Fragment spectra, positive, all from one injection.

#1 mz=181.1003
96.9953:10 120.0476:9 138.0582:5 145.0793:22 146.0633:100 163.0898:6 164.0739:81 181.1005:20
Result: Ion C6H17N2O2S+, likely [M+H]+ of C6H16N2O2S; structure open. Confidence 0.77. Retention 0.5 min.
Assigned peaks: 181.1005 C6H17N2O2S+ precursor; 164.0739 C6H14NO2S+ (loss of NH3); 163.0898 C6H15N2OS+ (loss of H2O); 146.0633 C6H12NOS+ (loss of H2O + NH3); 145.0793 C6H13N2S+ (loss of 2 H2O); 138.0582 C4H12NO2S+ (loss of C2H5N); 120.0476 C4H10NOS+ (loss of C2H7NO)

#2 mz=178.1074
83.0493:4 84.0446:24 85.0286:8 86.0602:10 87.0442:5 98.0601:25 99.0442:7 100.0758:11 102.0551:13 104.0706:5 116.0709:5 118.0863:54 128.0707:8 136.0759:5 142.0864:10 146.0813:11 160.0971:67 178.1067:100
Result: Ion C7H16NO4+, likely [M+H]+ of C7H15NO4; structure open. Confidence 0.90. Retention 0.6 min.
Assigned peaks: 178.1067 C7H16NO4+ precursor; 160.0971 C7H14NO3+ (loss of H2O); 146.0813 C6H12NO3+ (loss of CH4O); 142.0864 C7H12NO2+ (loss of 2 H2O); 128.0707 C6H10NO2+ (loss of CH6O2); 118.0863 C5H12NO2+ (loss of C2H4O2); 116.0709 C5H10NO2+ (loss of C2H6O2); 104.0706 C4H10NO2+ (loss of C3H6O2); 102.0551 C4H8NO2+ (loss of C3H8O2); 100.0758 C5H10NO+ (loss of C2H6O3); 99.0442 C5H7O2+ (loss of C2H9NO2); 98.0601 C5H8NO+ (loss of C2H8O3); 87.0442 C4H7O2+ (loss of C3H9NO2); 86.0602 C4H8NO+ (loss of C3H8O3); 85.0286 C4H5O2+ (loss of C3H11NO2); 84.0446 C4H6NO+ (loss of C3H10O3); 83.0493 C5H7O+ (loss of C2H9NO3)

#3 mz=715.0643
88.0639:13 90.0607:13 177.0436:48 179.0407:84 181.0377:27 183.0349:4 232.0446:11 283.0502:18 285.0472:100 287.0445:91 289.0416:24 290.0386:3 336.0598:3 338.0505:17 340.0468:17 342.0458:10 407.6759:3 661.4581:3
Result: Unassigned. Retention 0.8 min.

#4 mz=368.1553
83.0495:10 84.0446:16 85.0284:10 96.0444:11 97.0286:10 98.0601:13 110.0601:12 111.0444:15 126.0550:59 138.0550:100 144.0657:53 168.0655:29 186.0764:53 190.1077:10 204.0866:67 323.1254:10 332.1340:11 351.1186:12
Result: Ion C14H26NO10+, likely [M+H]+ of C14H25NO10; structure open. Confidence 0.96. Retention 0.9 min.
Assigned peaks: 332.1340 C14H22NO8+ (loss of 2 H2O); 204.0866 C8H14NO5+ (loss of C6H12O5); 190.1077 C8H16NO4+ (loss of C6H10O6); 186.0764 C8H12NO4+ (loss of C6H14O6); 168.0655 C8H10NO3+; 144.0657 C6H10NO3+; 138.0550 C7H8NO2+; 126.0550 C6H8NO2+; 111.0444 C6H7O2+; 110.0601 C6H8NO+; 98.0601 C5H8NO+; 97.0286 C5H5O2+; 96.0444 C5H6NO+; 85.0284 C4H5O2+; 84.0446 C4H6NO+; 83.0495 C5H7O+

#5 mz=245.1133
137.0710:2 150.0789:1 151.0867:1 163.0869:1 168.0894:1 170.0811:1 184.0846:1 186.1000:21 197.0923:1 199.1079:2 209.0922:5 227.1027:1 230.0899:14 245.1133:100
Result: Composition C10H17N2O5+; not identified further. Likely class: Carboxylic acids and derivatives. Confidence 1.00. Retention 0.9 min.
Assigned peaks: 245.1133 C10H17N2O5+ precursor; 230.0899 C9H14N2O5+•; 227.1027 C10H15N2O4+ (loss of H2O); 209.0922 C10H13N2O3+ (loss of 2 H2O); 199.1079 C9H15N2O3+ (loss of CH2O2); 197.0923 C9H13N2O3+ (loss of CH4O2); 151.0867 C8H11N2O+ (loss of C2H6O4); 137.0710 C7H9N2O+ (loss of C3H8O4)

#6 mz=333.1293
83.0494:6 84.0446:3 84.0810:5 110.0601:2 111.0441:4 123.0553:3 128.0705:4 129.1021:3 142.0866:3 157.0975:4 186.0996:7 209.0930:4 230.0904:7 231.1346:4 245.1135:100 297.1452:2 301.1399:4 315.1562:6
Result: Tentative composition C13H21N2O8+. Confidence 0.81. Retention 0.9 min.
Assigned peaks: 245.1135 C10H17N2O5+ (loss of C3H4O3); 231.1346 C10H19N2O4+ (loss of C3H2O4); 84.0810 C5H10N+; 83.0494 C5H7O+

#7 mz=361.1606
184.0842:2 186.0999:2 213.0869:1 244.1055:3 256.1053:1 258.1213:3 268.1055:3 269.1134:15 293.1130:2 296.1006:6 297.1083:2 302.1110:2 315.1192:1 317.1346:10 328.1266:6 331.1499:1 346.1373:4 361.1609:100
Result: Ion C15H25N2O8+, likely [M+H]+ of C15H24N2O8; structure open. Likely class: Carboxylic acids and derivatives. Confidence 0.99. Retention 0.9 min.
Assigned peaks: 361.1609 C15H25N2O8+ precursor; 346.1373 C14H22N2O8+•; 331.1499 C14H23N2O7+ (loss of CH2O); 328.1266 C14H20N2O7+•; 317.1346 C13H21N2O7+ (loss of C2H4O); 315.1192 C13H19N2O7+ (loss of C2H6O); 297.1083 C13H17N2O6+ (loss of C2H8O2); 296.1006 C13H16N2O6+•; 293.1130 C14H17N2O5+ (loss of CH8O3); 269.1134 C12H17N2O5+ (loss of C3H8O3); 268.1055 C12H16N2O5+•; 258.1213 C11H18N2O5+•; 244.1055 C10H16N2O5+•; 213.0869 C9H13N2O4+ (loss of C6H12O4); 184.0842 C8H12N2O3+•
Chance of each structure for C15H24N2O8 [M+H]+: COC1=C(NC(C(=O)O)C(C)O)CC(O)(CO)CC1=NC=C(O)CO (in silico): 0.06; COC1=C(NCC(C)=O)CC(O)(CO)C(O)C1=NC(C(=O)O)C(C)O: 0.04; none of these: 0.90

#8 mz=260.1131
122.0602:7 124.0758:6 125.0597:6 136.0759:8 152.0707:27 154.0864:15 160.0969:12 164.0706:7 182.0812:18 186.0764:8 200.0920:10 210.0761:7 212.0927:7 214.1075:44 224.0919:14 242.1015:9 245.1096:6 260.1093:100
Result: Unassigned. Retention 1.0 min.

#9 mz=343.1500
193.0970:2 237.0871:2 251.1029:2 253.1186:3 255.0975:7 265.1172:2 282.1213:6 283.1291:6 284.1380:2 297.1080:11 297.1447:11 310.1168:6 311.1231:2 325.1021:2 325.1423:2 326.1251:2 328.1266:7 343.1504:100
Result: Ion C15H23N2O7+, likely [M+H]+ of C15H22N2O7; structure open. Likely class: Carboxylic acids and derivatives. Confidence 0.98. Retention 1.1 min.
Assigned peaks: 343.1504 C15H23N2O7+ precursor; 328.1266 C14H20N2O7+•; 311.1231 C14H19N2O6+ (loss of CH4O); 310.1168 C14H18N2O6+•; 297.1447 C14H21N2O5+ (loss of CH2O2); 297.1080 C13H17N2O6+ (loss of C2H6O); 283.1291 C13H19N2O5+ (loss of C2H4O2); 282.1213 C13H18N2O5+•; 255.0975 C11H15N2O5+ (loss of C4H8O2); 253.1186 C12H17N2O4+ (loss of C3H6O3); 251.1029 C12H15N2O4+ (loss of C3H8O3); 237.0871 C11H13N2O4+ (loss of C4H10O3); 193.0970 C10H13N2O2+ (loss of C5H10O5)

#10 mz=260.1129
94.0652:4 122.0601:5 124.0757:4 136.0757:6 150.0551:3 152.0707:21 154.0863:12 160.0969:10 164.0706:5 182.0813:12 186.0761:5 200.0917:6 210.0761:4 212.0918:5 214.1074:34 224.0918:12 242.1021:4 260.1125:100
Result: Ion C11H18NO6+, likely [M+H]+ of C11H17NO6; structure open. Likely class: Carboxylic acids and derivatives. Confidence 0.97. Retention 1.2 min.
Assigned peaks: 260.1125 C11H18NO6+ precursor; 242.1021 C11H16NO5+ (loss of H2O); 224.0918 C11H14NO4+ (loss of 2 H2O); 214.1074 C10H16NO4+ (loss of CH2O2); 212.0918 C10H14NO4+ (loss of CH4O2); 210.0761 C10H12NO4+ (loss of CH6O2); 200.0917 C9H14NO4+ (loss of C2H4O2); 186.0761 C8H12NO4+ (loss of C3H6O2); 182.0813 C9H12NO3+ (loss of C2H6O3); 164.0706 C9H10NO2+ (loss of C2H8O4); 160.0969 C7H14NO3+ (loss of C4H4O3); 154.0863 C8H12NO2+ (loss of C3H6O4); 152.0707 C8H10NO2+ (loss of C3H8O4); 150.0551 C8H8NO2+ (loss of C3H10O4); 136.0757 C8H10NO+ (loss of C3H8O5); 124.0757 C7H10NO+ (loss of C4H8O5); 122.0601 C7H8NO+ (loss of C4H10O5); 94.0652 C6H8N+ (loss of C5H10O6)

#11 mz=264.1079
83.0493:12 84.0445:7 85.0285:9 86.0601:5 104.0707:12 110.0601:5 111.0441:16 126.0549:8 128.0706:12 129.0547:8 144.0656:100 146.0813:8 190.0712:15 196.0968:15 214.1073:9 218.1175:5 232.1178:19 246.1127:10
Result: Ion C10H18NO7+, likely [M+H]+ of C10H17NO7; structure open. Confidence 0.85. Retention 1.3 min.
Assigned peaks: 190.0712 C7H12NO5+ (loss of C3H6O2); 146.0813 C6H12NO3+ (loss of C4H6O4); 144.0656 C6H10NO3+ (loss of C4H8O4); 129.0547 C6H9O3+ (loss of C4H9NO4); 128.0706 C6H10NO2+ (loss of C4H8O5); 126.0549 C6H8NO2+ (loss of C4H10O5); 111.0441 C6H7O2+ (loss of C4H11NO5); 110.0601 C6H8NO+ (loss of C4H10O6); 104.0707 C4H10NO2+ (loss of C6H8O5); 86.0601 C4H8NO+ (loss of C6H10O6); 85.0285 C4H5O2+ (loss of C6H13NO5); 84.0445 C4H6NO+ (loss of C6H12O6); 83.0493 C5H7O+ (loss of C5H11NO6)

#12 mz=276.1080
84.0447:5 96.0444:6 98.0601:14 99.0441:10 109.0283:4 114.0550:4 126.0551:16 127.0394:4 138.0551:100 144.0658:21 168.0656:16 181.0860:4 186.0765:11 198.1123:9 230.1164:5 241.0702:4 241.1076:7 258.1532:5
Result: Composition C11H18NO7+; not identified further. Likely class: Organooxygen compounds. Confidence 1.00. Retention 1.5 min.
Assigned peaks: 198.1123 C10H16NO3+ (loss of CH2O4); 186.0765 C8H12NO4+ (loss of C3H6O3); 181.0860 C10H13O3+ (loss of CH5NO4); 168.0656 C8H10NO3+ (loss of C3H8O4); 144.0658 C6H10NO3+ (loss of C5H8O4); 138.0551 C7H8NO2+ (loss of C4H10O5); 126.0551 C6H8NO2+ (loss of C5H10O5); 99.0441 C5H7O2+ (loss of C6H11NO5); 98.0601 C5H8NO+ (loss of C6H10O6); 96.0444 C5H6NO+ (loss of C6H12O6); 84.0447 C4H6NO+ (loss of C7H12O6)

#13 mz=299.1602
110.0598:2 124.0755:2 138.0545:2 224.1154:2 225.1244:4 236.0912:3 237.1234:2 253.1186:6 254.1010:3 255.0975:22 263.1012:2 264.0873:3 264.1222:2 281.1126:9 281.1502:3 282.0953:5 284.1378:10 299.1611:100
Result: Ion C14H23N2O5+, likely [M+H]+ of C14H22N2O5; structure open. Confidence 0.93. Retention 1.6 min.
Assigned peaks: 299.1611 C14H23N2O5+ precursor; 284.1378 C13H20N2O5+•; 281.1502 C14H21N2O4+ (loss of H2O); 255.0975 C11H15N2O5+ (loss of C3H8); 253.1186 C12H17N2O4+ (loss of C2H6O); 237.1234 C12H17N2O3+ (loss of C2H6O2); 236.0912 C12H14NO4+ (loss of C2H9NO); 225.1244 C11H17N2O3+ (loss of C3H6O2); 224.1154 C11H16N2O3+•; 138.0545 C7H8NO2+ (loss of C7H15NO3); 124.0755 C7H10NO+ (loss of C7H13NO4); 110.0598 C6H8NO+ (loss of C8H15NO4)

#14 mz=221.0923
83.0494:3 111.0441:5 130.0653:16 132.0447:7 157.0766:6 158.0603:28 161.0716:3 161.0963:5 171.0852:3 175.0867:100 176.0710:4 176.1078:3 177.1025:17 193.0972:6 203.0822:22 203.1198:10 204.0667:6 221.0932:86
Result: Composition C11H13N2O3+; not identified further. Confidence 1.00. Retention 1.6 min.
Assigned peaks: 221.0932 C11H13N2O3+ precursor; 204.0667 C11H10NO3+ (loss of NH3); 203.0822 C11H11N2O2+ (loss of H2O); 193.0972 C10H13N2O2+ (loss of CO); 177.1025 C10H13N2O+ (loss of CO2); 175.0867 C10H11N2O+ (loss of CH2O2); 158.0603 C10H8NO+ (loss of CH5NO2); 157.0766 C10H9N2+ (loss of CH2O2 + H2O); 132.0447 C8H6NO+ (loss of C3H7NO2); 130.0653 C9H8N+ (loss of C2H5NO3); 111.0441 C6H7O2+ (loss of C5H6N2O)

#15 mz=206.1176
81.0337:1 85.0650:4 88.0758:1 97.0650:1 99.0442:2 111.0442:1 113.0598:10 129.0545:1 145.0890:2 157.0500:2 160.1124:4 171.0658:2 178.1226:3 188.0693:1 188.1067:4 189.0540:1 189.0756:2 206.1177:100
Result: Composition C12H16NO2+; not identified further. Confidence 0.99. Retention 2.0 min.
Assigned peaks: 206.1177 C12H16NO2+ precursor; 188.1067 C12H14NO+ (loss of H2O); 178.1226 C11H16NO+ (loss of CO); 160.1124 C11H14N+ (loss of CH2O2); 145.0890 C10H11N+•; 113.0598 C6H9O2+ (loss of C6H7N); 111.0442 C6H7O2+ (loss of C6H9N); 99.0442 C5H7O2+ (loss of C7H9N); 97.0650 C6H9O+ (loss of C6H7NO); 88.0758 C4H10NO+ (loss of C8H6O); 85.0650 C5H9O+ (loss of C7H7NO); 81.0337 C5H5O+ (loss of C7H11NO)

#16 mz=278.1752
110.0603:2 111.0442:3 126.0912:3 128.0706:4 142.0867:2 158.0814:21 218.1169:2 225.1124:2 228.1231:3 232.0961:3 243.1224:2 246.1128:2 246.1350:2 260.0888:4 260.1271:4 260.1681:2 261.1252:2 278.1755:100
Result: Composition C16H24NO3+; not identified further. Confidence 0.98. Retention 2.0 min.
Assigned peaks: 278.1755 C16H24NO3+ precursor; 218.1169 C13H16NO2+ (loss of C3H8O); 158.0814 C7H12NO3+ (loss of C9H12); 142.0867 C7H12NO2+ (loss of C9H12O); 128.0706 C6H10NO2+ (loss of C10H14O); 126.0912 C7H12NO+ (loss of C9H12O2); 111.0442 C6H7O2+ (loss of C10H17NO); 110.0603 C6H8NO+ (loss of C10H16O2)

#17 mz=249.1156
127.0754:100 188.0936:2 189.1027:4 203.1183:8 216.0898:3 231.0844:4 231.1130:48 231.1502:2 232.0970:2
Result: Not annotated. Retention 2.4 min.

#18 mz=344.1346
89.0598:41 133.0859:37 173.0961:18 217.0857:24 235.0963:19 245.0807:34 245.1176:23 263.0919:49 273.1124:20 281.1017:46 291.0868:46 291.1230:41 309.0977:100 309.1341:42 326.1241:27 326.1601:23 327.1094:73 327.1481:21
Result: Composition C15H22NO8+; not identified further. Confidence 1.00. Retention 2.5 min.
Assigned peaks: 326.1241 C15H20NO7+ (loss of H2O); 309.0977 C15H17O7+ (loss of H2O + NH3); 291.0868 C15H15O6+ (loss of 2 H2O + NH3); 281.1017 C14H17O6+ (loss of CH5NO2); 263.0919 C14H15O5+ (loss of CH7NO3); 245.0807 C14H13O4+ (loss of CH9NO4); 235.0963 C13H15O4+ (loss of C2H7NO4); 217.0857 C13H13O3+ (loss of C2H9NO5); 173.0961 C12H13O+ (loss of C3H9NO7); 133.0859 C6H13O3+; 89.0598 C4H9O2+

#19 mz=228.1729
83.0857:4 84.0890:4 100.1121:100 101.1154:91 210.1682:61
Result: No annotation. Retention 2.7 min.

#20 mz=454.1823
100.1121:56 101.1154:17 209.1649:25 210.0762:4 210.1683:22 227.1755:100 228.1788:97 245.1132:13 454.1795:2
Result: Unknown. Retention 2.8 min.

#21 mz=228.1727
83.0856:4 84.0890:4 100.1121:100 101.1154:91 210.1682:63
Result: Not annotated. Retention 2.8 min.

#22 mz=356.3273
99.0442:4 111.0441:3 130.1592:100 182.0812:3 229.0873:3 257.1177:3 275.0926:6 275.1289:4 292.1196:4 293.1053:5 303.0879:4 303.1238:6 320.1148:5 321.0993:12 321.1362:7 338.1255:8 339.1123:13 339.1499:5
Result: Not annotated. Retention 2.8 min.

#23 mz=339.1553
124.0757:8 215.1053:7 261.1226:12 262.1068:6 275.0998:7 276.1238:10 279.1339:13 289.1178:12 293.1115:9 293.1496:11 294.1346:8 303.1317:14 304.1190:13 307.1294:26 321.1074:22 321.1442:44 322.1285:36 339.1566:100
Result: Composition C16H23N2O6+; not identified further. Confidence 0.98. Retention 3.0 min.
Assigned peaks: 339.1566 C16H23N2O6+ precursor; 322.1285 C16H20NO6+ (loss of NH3); 321.1442 C16H21N2O5+ (loss of H2O); 307.1294 C15H19N2O5+ (loss of CH4O); 304.1190 C16H18NO5+ (loss of H2O + NH3); 294.1346 C15H20NO5+ (loss of CH3NO); 293.1496 C15H21N2O4+ (loss of CH2O2); 289.1178 C15H17N2O4+ (loss of CH6O2); 279.1339 C14H19N2O4+ (loss of C2H4O2); 276.1238 C15H18NO4+ (loss of CH5NO2); 262.1068 C14H16NO4+ (loss of C2H7NO2); 124.0757 C7H10NO+

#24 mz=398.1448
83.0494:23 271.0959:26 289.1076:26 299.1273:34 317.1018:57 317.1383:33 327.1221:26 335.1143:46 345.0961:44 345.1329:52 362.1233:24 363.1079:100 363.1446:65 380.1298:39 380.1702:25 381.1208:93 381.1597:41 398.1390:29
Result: Composition C18H24NO9+; not identified further. Confidence 0.99. Retention 3.0 min.
Assigned peaks: 363.1079 C18H19O8+ (loss of H2O + NH3); 362.1233 C18H20NO7+ (loss of 2 H2O); 317.1018 C17H17O6+ (loss of CH7NO3); 289.1076 C16H17O5+ (loss of C2H7NO4); 271.0959 C16H15O4+ (loss of C2H9NO5); 83.0494 C5H7O+

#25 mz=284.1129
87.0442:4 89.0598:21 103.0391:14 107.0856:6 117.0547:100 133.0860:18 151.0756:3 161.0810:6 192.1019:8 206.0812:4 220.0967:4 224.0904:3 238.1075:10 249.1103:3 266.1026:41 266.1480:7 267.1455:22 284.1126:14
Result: Ion C13H18NO6+, likely [M+H]+ of C13H17NO6; structure open. Confidence 0.93. Retention 3.1 min.
Assigned peaks: 284.1126 C13H18NO6+ precursor; 266.1026 C13H16NO5+ (loss of H2O); 238.1075 C12H16NO4+ (loss of CH2O2); 220.0967 C12H14NO3+ (loss of CH2O2 + H2O); 192.1019 C11H14NO2+ (loss of C2H4O4); 161.0810 C7H13O4+ (loss of C6H5NO2); 133.0860 C6H13O3+ (loss of C7H5NO3); 117.0547 C5H9O3+ (loss of C8H9NO3); 107.0856 C8H11+ (loss of C5H7NO6); 103.0391 C4H7O3+ (loss of C9H11NO3); 89.0598 C4H9O2+ (loss of C9H9NO4)

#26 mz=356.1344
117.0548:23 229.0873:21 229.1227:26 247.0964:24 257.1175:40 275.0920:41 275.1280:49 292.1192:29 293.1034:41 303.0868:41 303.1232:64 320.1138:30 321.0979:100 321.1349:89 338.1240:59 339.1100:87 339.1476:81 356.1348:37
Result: Composition C16H22NO8+; not identified further. Confidence 0.94. Retention 3.2 min.
Assigned peaks: 356.1348 C16H22NO8+ precursor; 338.1240 C16H20NO7+ (loss of H2O); 321.0979 C16H17O7+ (loss of H2O + NH3); 320.1138 C16H18NO6+ (loss of 2 H2O); 303.0868 C16H15O6+ (loss of 2 H2O + NH3); 292.1192 C15H18NO5+ (loss of CH2O2 + H2O); 275.0920 C15H15O5+ (loss of CH7NO3); 247.0964 C14H15O4+ (loss of C2H7NO4); 229.1227 C15H17O2+ (loss of CH5NO6); 117.0548 C5H9O3+

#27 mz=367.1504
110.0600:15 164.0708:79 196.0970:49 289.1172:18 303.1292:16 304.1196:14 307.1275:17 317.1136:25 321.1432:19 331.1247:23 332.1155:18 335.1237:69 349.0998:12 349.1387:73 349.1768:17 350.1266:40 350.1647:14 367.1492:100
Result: Composition C17H23N2O7+; not identified further. Confidence 0.97. Retention 3.2 min.
Assigned peaks: 367.1492 C17H23N2O7+ precursor; 349.1387 C17H21N2O6+ (loss of H2O); 335.1237 C16H19N2O6+ (loss of CH4O); 317.1136 C16H17N2O5+ (loss of CH6O2); 196.0970 C10H14NO3+ (loss of C7H9NO4); 164.0708 C9H10NO2+; 110.0600 C6H8NO+

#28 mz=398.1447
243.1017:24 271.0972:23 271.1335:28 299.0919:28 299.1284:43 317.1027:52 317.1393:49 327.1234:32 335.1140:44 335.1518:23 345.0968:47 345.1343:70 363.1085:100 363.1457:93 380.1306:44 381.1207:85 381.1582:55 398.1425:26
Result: Composition C18H24NO9+; not identified further. Confidence 0.95. Retention 3.4 min.
Assigned peaks: 398.1425 C18H24NO9+ precursor; 363.1085 C18H19O8+ (loss of H2O + NH3); 345.0968 C18H17O7+ (loss of 2 H2O + NH3); 317.1027 C17H17O6+ (loss of CH7NO3); 299.0919 C17H15O5+ (loss of CH9NO4); 271.1335 C17H19O3+ (loss of CH5NO6); 271.0972 C16H15O4+ (loss of C2H9NO5); 243.1017 C15H15O3+ (loss of C3H9NO6)

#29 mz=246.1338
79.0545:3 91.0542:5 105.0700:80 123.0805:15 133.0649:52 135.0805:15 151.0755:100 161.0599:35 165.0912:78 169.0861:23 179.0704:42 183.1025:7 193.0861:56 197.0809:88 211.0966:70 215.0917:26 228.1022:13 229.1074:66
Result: Composition C11H20NO5+; not identified further. Confidence 1.00. Retention 3.6 min.
Assigned peaks: 229.1074 C11H17O5+ (loss of NH3); 215.0917 C10H15O5+ (loss of CH5N); 211.0966 C11H15O4+ (loss of H2O + NH3); 197.0809 C10H13O4+ (loss of CH7NO); 193.0861 C11H13O3+ (loss of 2 H2O + NH3); 183.1025 C10H15O3+ (loss of CH5NO2); 179.0704 C10H11O3+ (loss of CH9NO2); 169.0861 C9H13O3+ (loss of C2H7NO2); 165.0912 C10H13O2+ (loss of CH7NO3); 161.0599 C10H9O2+ (loss of CH11NO3); 151.0755 C9H11O2+ (loss of C2H9NO3); 135.0805 C9H11O+ (loss of C2H9NO4); 133.0649 C9H9O+ (loss of C2H11NO4); 123.0805 C8H11O+ (loss of C3H9NO4); 105.0700 C8H9+ (loss of C3H11NO5); 91.0542 C7H7+ (loss of C4H13NO5)

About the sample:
Source given for the study: Ocean Environmental Samples
Mass spectrometer: Q Exactive
Method: Q Exactive
Dataset: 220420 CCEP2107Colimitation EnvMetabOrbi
